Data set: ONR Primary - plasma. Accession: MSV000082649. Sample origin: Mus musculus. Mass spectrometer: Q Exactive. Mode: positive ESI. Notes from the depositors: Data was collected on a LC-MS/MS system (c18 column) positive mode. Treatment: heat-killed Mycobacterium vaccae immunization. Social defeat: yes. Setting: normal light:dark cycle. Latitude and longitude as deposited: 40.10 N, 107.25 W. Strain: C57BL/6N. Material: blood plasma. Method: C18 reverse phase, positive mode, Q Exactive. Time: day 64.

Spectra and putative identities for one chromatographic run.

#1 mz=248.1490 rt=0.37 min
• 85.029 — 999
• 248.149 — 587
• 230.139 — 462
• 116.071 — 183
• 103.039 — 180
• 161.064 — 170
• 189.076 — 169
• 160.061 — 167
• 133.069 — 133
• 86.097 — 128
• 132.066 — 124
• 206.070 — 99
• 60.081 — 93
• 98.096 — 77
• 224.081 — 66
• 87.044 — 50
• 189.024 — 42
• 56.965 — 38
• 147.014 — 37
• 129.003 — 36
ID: Level 3: CAR 4:0;O | C11H21NO5 | [M+H]+. The places of the oxygens and of any double bond are not determined.
Peak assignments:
  m/z 60.081 C3H10N+
  m/z 85.029 C4H5O2+
  m/z 86.097 C5H12N+
  m/z 87.044 C4H7O2+
  m/z 98.096 C6H12N+
  m/z 103.039 C4H7O3+
  m/z 116.071 C5H10NO2+
  m/z 132.066 C5H10NO3+
  m/z 160.061 C6H10NO4+ (C5H12O lost)
  m/z 189.076 C8H13O5+ (C3H9N lost)
  m/z 230.139 C11H20NO4+ (H2O lost)
  m/z 248.149 C11H22NO5+ (precursor)

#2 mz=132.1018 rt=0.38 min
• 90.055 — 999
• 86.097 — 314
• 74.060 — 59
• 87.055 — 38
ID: C6H14NO2+; most likely C6H13NO2 as [M+H]+. No structure assigned. Class: Carboxylic acids and derivatives. Estimated probability 0.98.
Peak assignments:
  m/z 74.060 C3H8NO+ (C3H6O lost)
  m/z 86.097 C5H12N+ (CH2O2 lost)
  m/z 90.055 C3H8NO2+ (C3H6 lost)
Structure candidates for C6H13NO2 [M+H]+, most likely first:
  2-(propan-2-ylamino)propanoic acid, CC(C)NC(C)C(=O)O 5%
  Leucine, CC(C)CC(N)C(=O)O 5%
  not listed 90%

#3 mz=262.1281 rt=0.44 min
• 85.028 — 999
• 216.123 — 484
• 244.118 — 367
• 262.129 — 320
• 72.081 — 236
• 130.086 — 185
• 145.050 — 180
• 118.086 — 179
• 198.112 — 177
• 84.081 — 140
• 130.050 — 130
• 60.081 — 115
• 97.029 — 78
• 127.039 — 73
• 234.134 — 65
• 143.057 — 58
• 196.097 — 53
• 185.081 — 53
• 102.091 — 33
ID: Fragments are those of a acylcarnitine. Mass fits CAR 4:1;O2, C11H19NO6, as [M+H]+. The places of the oxygens and of any double bond are not determined.
Peak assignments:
  m/z 60.081 C3H10N+
  m/z 72.081 C4H10N+
  m/z 84.081 C5H10N+
  m/z 85.028 C4H5O2+
  m/z 97.029 C5H5O2+
  m/z 118.086 C5H12NO2+
  m/z 127.039 C6H7O3+
  m/z 130.050 C5H8NO3+
  m/z 130.086 C6H12NO2+
  m/z 145.050 C6H9O4+
  m/z 185.081 C9H13O4+ (C2H7NO2 lost)
  m/z 196.097 C10H14NO3+ (CH6O3 lost)
  m/z 198.112 C10H16NO3+ (CH2O2 + H2O lost)
  m/z 216.123 C10H18NO4+ (CH2O2 lost)
  m/z 234.134 C10H20NO5+ (CO lost)
  m/z 244.118 C11H18NO5+ (H2O lost)
  m/z 262.129 C11H20NO6+ (precursor)

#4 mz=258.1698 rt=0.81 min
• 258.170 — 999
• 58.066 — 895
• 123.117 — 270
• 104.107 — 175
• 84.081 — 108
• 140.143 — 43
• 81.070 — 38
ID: The ion is C13H24NO4+. Estimated probability 1.00.
Peak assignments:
  m/z 58.066 C3H8N+
  m/z 81.070 C6H9+
  m/z 84.081 C5H10N+
  m/z 104.107 C5H14NO+
  m/z 123.117 C9H15+
  m/z 140.143 C9H18N+
  m/z 258.170 C13H24NO4+ (precursor)

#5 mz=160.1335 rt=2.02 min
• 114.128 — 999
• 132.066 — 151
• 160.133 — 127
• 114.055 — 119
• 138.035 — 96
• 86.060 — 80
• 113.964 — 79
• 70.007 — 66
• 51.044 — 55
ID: The ion is C8H18NO2+. Class: Carboxylic acids and derivatives. Estimated probability 1.00.
Peak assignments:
  m/z 86.060 C4H8NO+ (C4H10O lost)
  m/z 114.128 C7H16N+ (CH2O2 lost)
  m/z 160.133 C8H18NO2+ (precursor)

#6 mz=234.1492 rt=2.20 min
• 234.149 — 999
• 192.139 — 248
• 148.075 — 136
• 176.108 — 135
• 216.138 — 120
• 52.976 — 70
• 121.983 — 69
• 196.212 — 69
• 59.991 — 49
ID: The ion is C14H20NO2+. Estimated probability 1.00.
Peak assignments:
  m/z 148.075 C9H10NO+ (C5H10O lost)
  m/z 176.108 C11H14NO+ (C3H6O lost)
  m/z 192.139 C12H18NO+ (C2H2O lost)
  m/z 216.138 C14H18NO+ (H2O lost)
  m/z 234.149 C14H20NO2+ (precursor)

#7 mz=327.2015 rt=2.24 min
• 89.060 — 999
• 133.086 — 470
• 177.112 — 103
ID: heptaethylene glycol, OCCOCCOCCOCCOCCOCCOCCO; C14H30O8, [M+H]+. No standard was run. Class: Organooxygen compounds. Estimated probability 0.97.
Peak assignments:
  m/z 89.060 C4H9O2+
  m/z 133.086 C6H13O3+
  m/z 177.112 C8H17O4+
Structure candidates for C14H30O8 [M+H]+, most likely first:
  heptaethylene glycol, OCCOCCOCCOCCOCCOCCOCCO 97%
  not listed 3%

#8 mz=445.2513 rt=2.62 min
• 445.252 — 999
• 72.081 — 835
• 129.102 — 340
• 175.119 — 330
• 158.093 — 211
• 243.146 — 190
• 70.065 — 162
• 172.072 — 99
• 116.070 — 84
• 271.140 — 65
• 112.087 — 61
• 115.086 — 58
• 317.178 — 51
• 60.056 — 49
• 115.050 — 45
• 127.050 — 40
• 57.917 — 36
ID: C17H33N8O6+; most likely C17H32N8O6 as [M+H]+. No structure assigned. Class: Polypeptides. Estimated probability 0.94.
Peak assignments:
  m/z 70.065 C4H8N+
  m/z 72.081 C4H10N+
  m/z 112.087 C5H10N3+
  m/z 115.050 C4H7N2O2+
  m/z 115.086 C5H11N2O+
  m/z 116.070 C5H10NO2+
  m/z 127.050 C5H7N2O2+
  m/z 129.102 C6H13N2O+
  m/z 158.093 C6H12N3O2+
  m/z 172.072 C6H10N3O3+
  m/z 175.119 C6H15N4O2+
  m/z 243.146 C10H19N4O3+
  m/z 271.140 C11H19N4O4+
  m/z 445.252 C17H33N8O6+ (precursor)

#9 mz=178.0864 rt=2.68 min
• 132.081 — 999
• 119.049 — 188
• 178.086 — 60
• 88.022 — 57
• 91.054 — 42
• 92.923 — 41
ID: C10H12NO2+; most likely C10H11NO2 as [M+H]+. No structure assigned. Estimated probability 0.94.
Peak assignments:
  m/z 91.054 C7H7+ (C3H5NO2 lost)
  m/z 119.049 C8H7O+ (C2H5NO lost)
  m/z 132.081 C9H10N+ (CH2O2 lost)
  m/z 178.086 C10H12NO2+ (precursor)
Structure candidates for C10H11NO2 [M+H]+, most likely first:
  1,2,3,4-Tetrahydroisoquinoline-3-carboxylic acid, O=C(O)C1Cc2ccccc2CN1 12%
  O=C(O)C1NCCc2ccccc21 3%
  not listed 85%

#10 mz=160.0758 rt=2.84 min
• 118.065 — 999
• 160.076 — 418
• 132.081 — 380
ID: The ion is C10H10NO+. Class: Indoles and derivatives. Possibly formed in the source. Estimated probability 1.00.
Peak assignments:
  m/z 118.065 C8H8N+ (C2H2O lost)
  m/z 132.081 C9H10N+ (CO lost)
  m/z 160.076 C10H10NO+ (precursor)

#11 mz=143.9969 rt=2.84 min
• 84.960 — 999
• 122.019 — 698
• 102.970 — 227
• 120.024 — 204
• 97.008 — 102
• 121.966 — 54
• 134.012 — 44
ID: No confident match or formula.

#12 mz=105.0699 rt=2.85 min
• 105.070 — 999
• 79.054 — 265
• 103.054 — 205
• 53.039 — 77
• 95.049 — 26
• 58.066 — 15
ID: The ion is C8H9+. Estimated probability 1.00.
Peak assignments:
  m/z 53.039 C4H5+ (C4H4 lost)
  m/z 79.054 C6H7+ (C2H2 lost)
  m/z 105.070 C8H9+ (precursor)

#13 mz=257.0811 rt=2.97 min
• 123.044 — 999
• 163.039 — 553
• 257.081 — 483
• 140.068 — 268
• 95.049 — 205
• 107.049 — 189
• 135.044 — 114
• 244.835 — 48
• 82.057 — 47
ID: [M+H]+ of C15H12O4. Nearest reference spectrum Dihydrodaidzein, O=C1c2ccc(O)cc2OCC1c1ccc(O)cc1; the fit is partial, so an isomer is as likely. Belongs to Phenylpropanoids and polyketides > Isoflavonoids.
Peak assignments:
  m/z 95.049 C6H7O+
  m/z 107.049 C7H7O+
  m/z 123.044 C7H7O2+
  m/z 135.044 C8H7O2+
  m/z 163.039 C9H7O3+ (C6H6O lost)
  m/z 257.081 C15H13O4+ (precursor)

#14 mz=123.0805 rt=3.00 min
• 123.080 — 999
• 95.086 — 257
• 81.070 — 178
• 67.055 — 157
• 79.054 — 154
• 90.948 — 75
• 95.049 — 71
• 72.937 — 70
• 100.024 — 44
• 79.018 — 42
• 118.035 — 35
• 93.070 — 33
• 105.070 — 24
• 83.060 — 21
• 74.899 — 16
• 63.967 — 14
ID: The ion is C8H11O+. Estimated probability 1.00.
Peak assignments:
  m/z 67.055 C5H7+ (C3H4O lost)
  m/z 79.018 C5H3O+ (C3H8 lost)
  m/z 79.054 C6H7+ (C2H4O lost)
  m/z 81.070 C6H9+ (C2H2O lost)
  m/z 93.070 C7H9+ (CH2O lost)
  m/z 95.049 C6H7O+ (C2H4 lost)
  m/z 95.086 C7H11+ (CO lost)
  m/z 105.070 C8H9+ (H2O lost)
  m/z 123.080 C8H11O+ (precursor)

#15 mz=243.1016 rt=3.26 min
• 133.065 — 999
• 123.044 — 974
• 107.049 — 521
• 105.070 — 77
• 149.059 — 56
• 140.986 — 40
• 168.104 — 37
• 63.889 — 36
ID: [M+H]+, C15H14O3, Oc1ccc(C2COc3cc(O)ccc3C2)cc1, Equol [level 2] Isomers are not excluded. Class: Phenylpropanoids and polyketides > Isoflavonoids.
Peak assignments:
  m/z 105.070 C8H9+
  m/z 107.049 C7H7O+ hydroxybenzyl
  m/z 123.044 C7H7O2+
  m/z 133.065 C9H9O+
  m/z 149.059 C9H9O2+ (C6H6O lost)

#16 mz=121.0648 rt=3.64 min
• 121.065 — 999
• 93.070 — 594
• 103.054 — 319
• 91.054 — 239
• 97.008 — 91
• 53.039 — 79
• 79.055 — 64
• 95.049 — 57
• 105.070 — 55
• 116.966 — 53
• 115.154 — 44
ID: The ion is C8H9O+. Class: Benzene and substituted derivatives. Estimated probability 1.00.
Peak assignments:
  m/z 53.039 C4H5+ (C4H4O lost)
  m/z 79.055 C6H7+ (C2H2O lost)
  m/z 91.054 C7H7+ (CH2O lost)
  m/z 93.070 C7H9+ (CO lost)
  m/z 95.049 C6H7O+ (C2H2 lost)
  m/z 103.054 C8H7+ (H2O lost)
  m/z 121.065 C8H9O+ (precursor)

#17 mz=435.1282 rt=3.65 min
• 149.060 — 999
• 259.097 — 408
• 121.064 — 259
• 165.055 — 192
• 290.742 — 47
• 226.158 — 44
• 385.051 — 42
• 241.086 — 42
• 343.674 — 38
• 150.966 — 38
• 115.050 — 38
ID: C21H23O10+; most likely C21H22O10 as [M+H]+. No structure assigned. Estimated probability 0.95.
Peak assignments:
  m/z 121.064 C8H9O+
  m/z 149.060 C9H9O2+
  m/z 165.055 C9H9O3+
  m/z 241.086 C15H13O3+
  m/z 259.097 C15H15O4+
Structure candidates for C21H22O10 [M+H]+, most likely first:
  CC(C(=O)c1ccc(OC2OC(C(=O)O)C(O)C(O)C2O)cc1O)c1ccc(O)cc1 23%
  not listed 77%

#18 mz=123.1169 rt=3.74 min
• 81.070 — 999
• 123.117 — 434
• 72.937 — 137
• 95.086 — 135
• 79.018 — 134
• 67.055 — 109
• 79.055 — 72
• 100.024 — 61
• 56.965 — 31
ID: The ion is C9H15+. Estimated probability 1.00.
Peak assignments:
  m/z 67.055 C5H7+ (C4H8 lost)
  m/z 79.055 C6H7+ (C3H8 lost)
  m/z 81.070 C6H9+ (C3H6 lost)
  m/z 95.086 C7H11+ (C2H4 lost)
  m/z 123.117 C9H15+ (precursor)

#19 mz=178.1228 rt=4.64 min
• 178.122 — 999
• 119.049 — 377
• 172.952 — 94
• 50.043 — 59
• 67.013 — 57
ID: The ion is C11H16NO+. Estimated probability 0.98.
Peak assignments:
  m/z 119.049 C8H7O+ (C3H9N lost)
  m/z 178.122 C11H16NO+ (precursor)

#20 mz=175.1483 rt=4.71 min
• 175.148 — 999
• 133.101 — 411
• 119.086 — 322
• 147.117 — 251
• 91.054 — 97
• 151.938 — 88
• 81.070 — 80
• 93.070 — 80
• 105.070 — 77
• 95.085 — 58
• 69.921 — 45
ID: The ion is C13H19+. Estimated probability 1.00.
Peak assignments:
  m/z 81.070 C6H9+ (C7H10 lost)
  m/z 91.054 C7H7+ (C6H12 lost)
  m/z 93.070 C7H9+ (C6H10 lost)
  m/z 95.085 C7H11+ (C6H8 lost)
  m/z 105.070 C8H9+ (C5H10 lost)
  m/z 119.086 C9H11+ (C4H8 lost)
  m/z 133.101 C10H13+ (C3H6 lost)
  m/z 147.117 C11H15+ (C2H4 lost)
  m/z 175.148 C13H19+ (precursor)

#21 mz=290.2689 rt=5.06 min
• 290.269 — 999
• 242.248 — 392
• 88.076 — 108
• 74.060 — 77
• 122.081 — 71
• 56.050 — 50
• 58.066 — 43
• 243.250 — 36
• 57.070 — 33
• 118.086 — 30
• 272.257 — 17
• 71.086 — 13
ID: C16H36NO3+; most likely C16H35NO3 as [M+H]+. No structure assigned. Class: Organonitrogen compounds. Estimated probability 0.90.
Peak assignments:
  m/z 56.050 C3H6N+
  m/z 57.070 C4H9+
  m/z 58.066 C3H8N+
  m/z 74.060 C3H8NO+
  m/z 88.076 C4H10NO+
  m/z 118.086 C5H12NO2+
  m/z 122.081 C4H12NO3+
  m/z 242.248 C15H32NO+ (CH4O2 lost)
  m/z 290.269 C16H36NO3+ (precursor)
Structure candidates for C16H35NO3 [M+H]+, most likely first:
  N,N-bis(2-hydroxyethyl)dodecan-1-amine oxide, CCCCCCCCCCCC[N+]([O-])(CCO)CCO 49%
  not listed 51%

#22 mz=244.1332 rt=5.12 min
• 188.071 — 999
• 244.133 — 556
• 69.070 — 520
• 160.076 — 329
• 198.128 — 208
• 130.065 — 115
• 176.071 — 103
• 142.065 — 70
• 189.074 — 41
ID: C15H18NO2+; most likely C15H17NO2 as [M+H]+. No structure assigned. Class: Indoles and derivatives. Estimated probability 0.99.
Peak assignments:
  m/z 69.070 C5H9+
  m/z 130.065 C9H8N+
  m/z 142.065 C10H8N+
  m/z 160.076 C10H10NO+ (C5H8O lost)
  m/z 176.071 C10H10NO2+ (C5H8 lost)
  m/z 188.071 C11H10NO2+ (C4H8 lost)
  m/z 198.128 C14H16N+ (CH2O2 lost)
  m/z 244.133 C15H18NO2+ (precursor)
Structure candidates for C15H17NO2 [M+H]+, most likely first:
  Monaprenylindole A, CC(C)=CCc1ccc2c(CC(=O)O)c[nH]c2c1 10%
  CC(C)=CCOC(=O)Cc1c[nH]c2ccccc12 (in silico) 6%
  not listed 84%

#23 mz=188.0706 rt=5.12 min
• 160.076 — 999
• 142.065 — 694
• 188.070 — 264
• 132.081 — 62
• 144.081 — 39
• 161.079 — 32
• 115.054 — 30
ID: The ion is C11H10NO2+. Estimated probability 1.00.
Peak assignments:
  m/z 132.081 C9H10N+ (C2O2 lost)
  m/z 142.065 C10H8N+ (CH2O2 lost)
  m/z 160.076 C10H10NO+ (CO lost)
  m/z 188.070 C11H10NO2+ (precursor)

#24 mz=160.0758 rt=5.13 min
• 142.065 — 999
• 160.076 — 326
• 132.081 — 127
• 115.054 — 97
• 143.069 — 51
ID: The ion is C10H10NO+. Estimated probability 1.00.
Peak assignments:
  m/z 115.054 C9H7+ (CH3NO lost)
  m/z 132.081 C9H10N+ (CO lost)
  m/z 142.065 C10H8N+ (H2O lost)
  m/z 160.076 C10H10NO+ (precursor)

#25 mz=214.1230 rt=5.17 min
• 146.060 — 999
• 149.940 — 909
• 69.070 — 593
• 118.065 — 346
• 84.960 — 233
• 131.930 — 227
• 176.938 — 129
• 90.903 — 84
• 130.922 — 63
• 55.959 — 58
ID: The ion is C14H16NO+. Estimated probability 0.99.
Peak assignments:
  m/z 69.070 C5H9+
  m/z 118.065 C8H8N+ (C6H8O lost)
  m/z 146.060 C9H8NO+ (C5H8 lost)
Structure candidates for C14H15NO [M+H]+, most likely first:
  1-(3-methylbut-2-enyl)indole-3-carbaldehyde, CC(C)=CCn1cc(C=O)c2ccccc21 40%
  1-(2-methylbut-3-en-2-yl)indole-3-carbaldehyde, C=CC(C)(C)n1cc(C=O)c2ccccc21 14%
  not listed 46%
